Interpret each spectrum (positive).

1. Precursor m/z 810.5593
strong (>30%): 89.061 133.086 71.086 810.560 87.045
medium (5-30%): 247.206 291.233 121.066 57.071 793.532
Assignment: C41H80NO14+; most likely C41H76O14 as [M+NH4]+. No structure assigned. Estimated probability 0.94. tR 2.9 min.
Assigned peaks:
810.560 C41H80NO14+ (precursor)
793.532 C41H77O14+ loss of NH3
291.233 C19H31O2+
247.206 C17H27O+
133.086 C6H13O3+
121.066 C8H9O+
89.061 C4H9O2+
87.045 C4H7O2+
71.086 C5H11+
57.071 C4H9+
Candidates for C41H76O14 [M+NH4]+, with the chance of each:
CCCCCCCCCc1ccc(OCCOCCOCCOCCOCCOCCOCCOCCOCCOCCOCCOCCOCCO)cc1 0.46
CCCCCCC(C)(C)c1ccc(OCCOCCOCCOCCOCCOCCOCCOCCOCCOCCOCCOCCOCCO)cc1 0.07
CCC(C)CCC(CC)c1ccc(OCCOCCOCCOCCOCCOCCOCCOCCOCCOCCOCCOCCOCCO)cc1 0.05
CCCCCC(C)(CC)c1ccc(OCCOCCOCCOCCOCCOCCOCCOCCOCCOCCOCCOCCOCCO)cc1 0.04
other 0.38

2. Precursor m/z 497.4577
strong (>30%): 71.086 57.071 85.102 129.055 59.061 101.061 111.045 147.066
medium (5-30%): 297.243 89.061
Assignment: Composition C31H61O4+; not identified further. Estimated probability 0.98. tR 3.0 min.
Assigned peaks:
297.243 C18H33O3+
147.066 C6H11O4+
129.055 C6H9O3+
111.045 C6H7O2+
101.061 C5H9O2+
85.102 C6H13+
71.086 C5H11+
57.071 C4H9+

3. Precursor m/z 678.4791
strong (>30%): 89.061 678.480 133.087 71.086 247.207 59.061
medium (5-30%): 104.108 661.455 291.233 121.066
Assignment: Composition C35H68NO11+; not identified further. Likely class: Phenol ethers. Estimated probability 0.99. tR 3.0 min.
Assigned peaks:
678.480 C35H68NO11+ (precursor)
661.455 C35H65O11+ loss of NH3
291.233 C19H31O2+
247.207 C17H27O+
133.087 C6H13O3+
121.066 C8H9O+
89.061 C4H9O2+
71.086 C5H11+

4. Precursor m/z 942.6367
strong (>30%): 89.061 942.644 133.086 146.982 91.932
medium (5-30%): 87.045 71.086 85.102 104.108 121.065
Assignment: Composition C47H92NO17+; not identified further. Estimated probability 0.94. tR 3.0 min.
Assigned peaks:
942.644 C47H92NO17+ (precursor)
133.086 C6H13O3+
121.065 C8H9O+
89.061 C4H9O2+
87.045 C4H7O2+
85.102 C6H13+
71.086 C5H11+

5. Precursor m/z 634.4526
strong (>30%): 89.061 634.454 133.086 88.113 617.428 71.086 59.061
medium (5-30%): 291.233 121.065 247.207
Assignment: Composition C33H64NO10+; not identified further. Likely class: Phenol ethers. Estimated probability 1.00. tR 3.1 min.
Assigned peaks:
634.454 C33H64NO10+ (precursor)
617.428 C33H61O10+ loss of NH3
291.233 C19H31O2+
247.207 C17H27O+
133.086 C6H13O3+
121.065 C8H9O+
89.061 C4H9O2+
71.086 C5H11+

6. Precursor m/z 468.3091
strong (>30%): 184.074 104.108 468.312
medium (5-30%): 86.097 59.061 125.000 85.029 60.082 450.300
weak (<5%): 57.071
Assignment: lysophosphatidylcholine; LPC 14:0; C22H46NO7P; [M+H]+. tR 3.1 min.
Assigned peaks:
468.312 C22H47NO7P+ (precursor)
450.300 C22H45NO6P+ loss of H2O
125.000 C2H6O4P+
104.108 C5H14NO+
86.097 C5H12N+
85.029 C4H5O2+
60.082 C3H10N+
57.071 C4H9+

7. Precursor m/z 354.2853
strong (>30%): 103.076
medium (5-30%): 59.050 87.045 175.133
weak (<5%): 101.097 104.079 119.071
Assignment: C17H40NO6+; most likely C17H36O6 as [M+NH4]+. No structure assigned. Likely class: Organooxygen compounds. Estimated probability 0.95. tR 3.1 min.
Assigned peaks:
175.133 C9H19O3+
103.076 C5H11O2+
87.045 C4H7O2+
59.050 C3H7O+
Candidates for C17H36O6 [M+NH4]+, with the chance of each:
CCCCOCCOCCOCOCCOCCOCCCC 0.42
other 0.58

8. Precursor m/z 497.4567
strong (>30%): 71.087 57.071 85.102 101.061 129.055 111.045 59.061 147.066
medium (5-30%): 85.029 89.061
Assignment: Composition C31H61O4+; not identified further. Estimated probability 0.98. tR 3.2 min.
Assigned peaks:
147.066 C6H11O4+
129.055 C6H9O3+
111.045 C6H7O2+
101.061 C5H9O2+
85.102 C6H13+
85.029 C4H5O2+
71.087 C5H11+
57.071 C4H9+

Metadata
Organism: Homo sapiens
Instrument: Q-Exactive
Preparation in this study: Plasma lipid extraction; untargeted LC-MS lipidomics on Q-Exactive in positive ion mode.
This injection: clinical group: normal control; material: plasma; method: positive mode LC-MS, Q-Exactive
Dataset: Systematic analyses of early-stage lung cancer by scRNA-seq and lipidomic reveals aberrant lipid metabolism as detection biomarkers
